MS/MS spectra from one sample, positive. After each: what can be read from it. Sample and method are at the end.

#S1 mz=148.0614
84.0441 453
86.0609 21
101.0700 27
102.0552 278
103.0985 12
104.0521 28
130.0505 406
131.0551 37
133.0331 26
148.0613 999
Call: C5H9NO4, seen as [M+H]+; assigned to glutamic acid, NC(CCC(=O)O)C(=O)O. Class: Carboxylic acids and derivatives. Retention time: 22 s.
Peak formulas, by exact mass: 148.0613 C5H10NO4+ precursor; 130.0505 C5H8NO3+ loss of H2O; 102.0552 C4H8NO2+ loss of CH2O2; 86.0609 C4H8NO+ loss of CH2O3; 84.0441 C4H6NO+ loss of CH2O2 + H2O
Candidates for C5H9NO4 [M+H]+, with the chance of each: glutamic acid, NC(CCC(=O)O)C(=O)O, p=91%; something else, p=9%

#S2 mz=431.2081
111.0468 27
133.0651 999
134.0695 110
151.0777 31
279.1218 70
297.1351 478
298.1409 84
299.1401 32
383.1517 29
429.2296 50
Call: Ion C24H31O7+, likely [M+H]+ of C24H30O7; structure open. Retention time: 189 s.
Peak formulas, by exact mass: 297.1351 C15H21O6+; 279.1218 C15H19O5+; 133.0651 C9H9O+

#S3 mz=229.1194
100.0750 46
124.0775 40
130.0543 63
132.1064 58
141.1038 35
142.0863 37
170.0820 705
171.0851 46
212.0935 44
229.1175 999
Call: The ion is C10H17N2O4+. Class: Carboxylic acids and derivatives. Retention time: 96 s.
Peak formulas, by exact mass: 229.1175 C10H17N2O4+ precursor; 212.0935 C10H14NO4+ loss of NH3; 170.0820 C8H12NO3+ loss of C2H5NO; 142.0863 C7H12NO2+ loss of C3H5NO2; 141.1038 C7H13N2O+ loss of C3H4O3; 100.0750 C5H10NO+

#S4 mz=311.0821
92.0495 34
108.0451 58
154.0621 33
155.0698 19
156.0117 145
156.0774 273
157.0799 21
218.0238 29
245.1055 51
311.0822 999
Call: [M+H]+ of Sulfadimethoxine (C12H14N4O4S); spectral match. c1cc(N)ccc1S(=O)(=O)Nc1cc(OC)nc(OC)n1 Could also be Sulfadoxine (COc1ncnc(NS(=O)(=O)c2ccc(N)cc2)c1OC). Belongs to Benzenoids / Benzene and substituted derivatives. Retention time: 140 s.
Peak formulas, by exact mass: 311.0822 C12H15N4O4S+ precursor; 245.1055 C12H13N4O2+ loss of H2O2S; 218.0238 C6H8N3O4S+ loss of C6H7N; 156.0774 C6H10N3O2+; 156.0117 C6H6NO2S+; 154.0621 C6H8N3O2+; 108.0451 C6H6NO+; 92.0495 C6H6N+

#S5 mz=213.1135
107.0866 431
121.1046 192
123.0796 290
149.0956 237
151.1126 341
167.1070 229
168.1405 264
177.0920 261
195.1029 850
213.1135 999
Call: The ion is C11H17O4+. Retention time: 147 s.
Peak formulas, by exact mass: 213.1135 C11H17O4+ precursor; 195.1029 C11H15O3+ loss of H2O; 177.0920 C11H13O2+ loss of 2 H2O; 167.1070 C10H15O2+ loss of CH2O2; 151.1126 C10H15O+ loss of CH2O3; 149.0956 C10H13O+ loss of CH2O2 + H2O; 107.0866 C8H11+

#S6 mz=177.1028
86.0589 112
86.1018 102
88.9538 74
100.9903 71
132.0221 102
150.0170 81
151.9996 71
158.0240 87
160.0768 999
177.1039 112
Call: Ion C10H13N2O+, likely [M+H]+ of C10H12N2O; structure open. Retention time: 60 s.
Peak formulas, by exact mass: 177.1039 C10H13N2O+ precursor; 160.0768 C10H10NO+ loss of NH3

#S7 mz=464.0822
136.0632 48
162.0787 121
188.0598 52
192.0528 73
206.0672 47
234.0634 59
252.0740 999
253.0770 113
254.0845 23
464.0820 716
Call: Putatively 2-[[9-[(2S,3S,4R,5R)-3,4-dihydroxy-5-(phosphonooxymethyl)oxolan-2-yl]purin-6-yl]amino]butanedioic acid (C14H18N5O11P, [M+H]+): O=C(O)CC(Nc1ncnc2c1ncn2C1OC(COP(=O)(O)O)C(O)C1O)C(=O)O. Class: Purine nucleotides. Retention time: 78 s.

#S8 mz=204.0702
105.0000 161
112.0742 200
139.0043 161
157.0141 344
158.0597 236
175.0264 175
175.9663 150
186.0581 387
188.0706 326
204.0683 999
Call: Not annotated. Retention time: 98 s.

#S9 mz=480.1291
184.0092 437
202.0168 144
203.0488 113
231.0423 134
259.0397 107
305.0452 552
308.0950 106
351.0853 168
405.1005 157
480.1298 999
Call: Ion C17H26N3O11S+, likely [M+H]+ of C17H25N3O11S; structure open. Class: Carboxylic acids and derivatives. Retention time: 89 s.
Peak formulas, by exact mass: 480.1298 C17H26N3O11S+ precursor; 405.1005 C15H21N2O9S+ loss of C2H5NO2; 305.0452 C10H13N2O7S+; 231.0423 C11H7N2O4+; 202.0168 C7H8NO4S+; 184.0092 C3H6NO8+

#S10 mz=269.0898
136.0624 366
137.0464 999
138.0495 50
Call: C10H12N4O5, seen as [M+H]+; assigned to Inosine, O=c1nc[nH]c2c1ncn2C1OC(CO)C(O)C1O. Class: Purine nucleosides. Retention time: 63 s.
Peak formulas, by exact mass: 137.0464 C5H5N4O+
Candidates for C10H12N4O5 [M+H]+, with the chance of each: Inosine, O=c1nc[nH]c2c1ncn2C1OC(CO)C(O)C1O, p=91%; something else, p=9%

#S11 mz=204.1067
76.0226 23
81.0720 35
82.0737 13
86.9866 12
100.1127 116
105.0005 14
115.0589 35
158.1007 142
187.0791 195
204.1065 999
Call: Ion C9H18NO2S+, likely [M+H]+ of C9H17NO2S; structure open. Class: Carboxylic acids and derivatives. Retention time: 120 s.
Peak formulas, by exact mass: 204.1065 C9H18NO2S+ precursor; 187.0791 C9H15O2S+ loss of NH3; 158.1007 C8H16NS+ loss of CH2O2; 115.0589 C6H11S+ loss of C3H7NO2; 105.0005 C3H5O2S+ loss of C6H13N; 100.1127 C6H14N+; 76.0226 C2H6NS+
Candidates for C9H17NO2S [M+H]+, with the chance of each: 2-pentyl-1,3-thiazolidine-4-carboxylic acid, CCCCCC1NC(C(=O)O)CS1, p=25%; 2-pentan-2-yl-1,3-thiazolidine-4-carboxylic acid, CCCC(C)C1NC(C(=O)O)CS1, p=10%; CC(C)CCC1NC(C(=O)O)CS1 (in silico), p=6%; something else, p=59%

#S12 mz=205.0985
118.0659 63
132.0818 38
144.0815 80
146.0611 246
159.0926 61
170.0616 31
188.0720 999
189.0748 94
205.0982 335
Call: [M+H]+, C11H12N2O2, NC(Cc1c[nH]c2ccccc12)C(=O)O, Tryptophan [level 2] Ambiguous: O=C(O)CNCc1c[nH]c2ccccc12 fits too. Belongs to Organoheterocyclic compounds > Indoles and derivatives. Retention time: 89 s.
Peak formulas, by exact mass: 205.0982 C11H13N2O2+ precursor; 188.0720 C11H10NO2+ loss of NH3; 170.0616 C11H8NO+ loss of H2O + NH3; 159.0926 C10H11N2+ loss of CH2O2; 146.0611 C9H8NO+ loss of C2H5NO; 144.0815 C10H10N+ loss of CH3NO2; 132.0818 C9H10N+ loss of C2H3NO2; 118.0659 C8H8N+ loss of C3H5NO2

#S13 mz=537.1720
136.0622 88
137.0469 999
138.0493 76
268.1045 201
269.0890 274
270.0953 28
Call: The ion is C20H25N8O10+. Class: Purine nucleosides. Retention time: 63 s.
Peak formulas, by exact mass: 137.0469 C5H5N4O+; 136.0622 C5H6N5+
Candidates for C10H12N4O5 [2M+H]+, with the chance of each: Inosine, O=c1nc[nH]c2c1ncn2C1OC(CO)C(O)C1O, p=30%; something else, p=70%

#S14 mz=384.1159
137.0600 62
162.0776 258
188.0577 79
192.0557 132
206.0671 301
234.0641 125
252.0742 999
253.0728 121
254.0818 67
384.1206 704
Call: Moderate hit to S-N6-succinyladenosine, O=C(O)CC(Nc1ncnc2c1ncn2C1OC(CO)C(O)C1O)C(=O)O; C14H17N5O8 as [M+H]+. The formula is firmer than the structure. Compound class: Nucleosides, nucleotides, and analogues > Purine nucleosides. Retention time: 79 s.
Peak formulas, by exact mass: 384.1206 C14H18N5O8+ precursor; 252.0742 C9H10N5O4+; 234.0641 C9H8N5O3+

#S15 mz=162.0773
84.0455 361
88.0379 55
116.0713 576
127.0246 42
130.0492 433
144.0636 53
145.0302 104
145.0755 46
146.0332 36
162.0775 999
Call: Ion C6H12NO4+, likely [M+H]+ of C6H11NO4; structure open. Class: Carboxylic acids and derivatives. Retention time: 23 s.
Peak formulas, by exact mass: 162.0775 C6H12NO4+ precursor; 130.0492 C5H8NO3+ loss of CH4O; 116.0713 C5H10NO2+ loss of CH2O2; 84.0455 C4H6NO+ loss of C2H6O3
Candidates for C6H11NO4 [M+H]+, with the chance of each: Glutamic acid gamma methyl ester, COC(=O)CCC(N)C(=O)O, p=30%; something else, p=70%

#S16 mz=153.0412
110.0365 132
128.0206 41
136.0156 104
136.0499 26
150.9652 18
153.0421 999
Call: Ion C5H5N4O2+, likely [M+H]+ of C5H4N4O2; structure open. Retention time: 33 s.
Peak formulas, by exact mass: 153.0421 C5H5N4O2+ precursor; 110.0365 C4H4N3O+ loss of HNCO
Candidates for C5H4N4O2 [M+H]+, with the chance of each: Oxypurinol, O=c1nc2[nH][nH]cc-2c(=O)[nH]1, p=48%; something else, p=52%

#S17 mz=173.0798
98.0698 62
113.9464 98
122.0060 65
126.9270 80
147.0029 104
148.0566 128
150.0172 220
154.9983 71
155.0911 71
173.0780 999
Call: No confident match or formula. Retention time: 169 s.

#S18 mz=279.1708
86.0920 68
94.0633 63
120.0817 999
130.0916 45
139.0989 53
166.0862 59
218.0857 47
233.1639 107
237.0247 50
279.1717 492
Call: Ion C15H23N2O3+, likely [M+H]+ of C15H22N2O3; structure open. Class: Carboxylic acids and derivatives. Retention time: 109 s.
Peak formulas, by exact mass: 279.1717 C15H23N2O3+ precursor; 166.0862 C9H12NO2+; 120.0817 C8H10N+
Candidates for C15H22N2O3 [M+H]+, with the chance of each: H-Phe-Leu-OH, CC(C)CC(NC(=O)C(N)Cc1ccccc1)C(=O)O, p=14%; Phenylalanylisoleucine, CCC(C)C(NC(=O)C(N)Cc1ccccc1)C(=O)O, p=4%; something else, p=82%

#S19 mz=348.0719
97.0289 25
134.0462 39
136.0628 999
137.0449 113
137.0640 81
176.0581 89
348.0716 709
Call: adenosine 5'-monophosphate, Nc1ncnc2c1ncn2C1OC(COP(=O)(O)O)C(O)C1O or a close isomer (C10H14N5O7P, [M+H]+). Class: Purine nucleotides. Retention time: 25 s.
Peak formulas, by exact mass: 348.0716 C10H15N5O7P+ precursor; 136.0628 C5H6N5+
Candidates for C10H14N5O7P [M+H]+, with the chance of each: adenosine 5'-monophosphate, Nc1ncnc2c1ncn2C1OC(COP(=O)(O)O)C(O)C1O, p=38%; 2'-Adenylic acid, Nc1ncnc2c1ncn2C1OC(CO)C(O)C1OP(=O)(O)O, p=6%; 3'-AMP, Nc1ncnc2c1ncn2C1OC(CO)C(OP(=O)(O)O)C1O, p=5%; Nc1ncnc2c1ncn2C1(O)OCC(OCP(=O)(O)O)C1O, p=4%; 7-(5-O-phosphono-ribofuranosyl)-7H-purin-2-amine, N=c1nc2ncn(C3OC(COP(=O)(O)O)C(O)C3O)c2c[nH]1, p=4%; something else, p=43%

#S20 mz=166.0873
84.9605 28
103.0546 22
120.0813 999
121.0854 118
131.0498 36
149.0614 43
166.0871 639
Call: [M+H]+ of Phenylalanine (C9H11NO2); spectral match. NC(Cc1ccccc1)C(=O)O. Belongs to Organic acids and derivatives > Carboxylic acids and derivatives. Retention time: 65 s.
Peak formulas, by exact mass: 166.0871 C9H12NO2+ precursor; 149.0614 C9H9O2+ loss of NH3; 131.0498 C9H7O+ loss of H2O + NH3; 120.0813 C8H10N+ loss of CH2O2; 103.0546 C8H7+ loss of CH5NO2

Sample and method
Organism or sample type: Mus musculus
MS platform: maXis
This injection: treatment: poly I:C, no Streptococcus; material: brain
Dataset: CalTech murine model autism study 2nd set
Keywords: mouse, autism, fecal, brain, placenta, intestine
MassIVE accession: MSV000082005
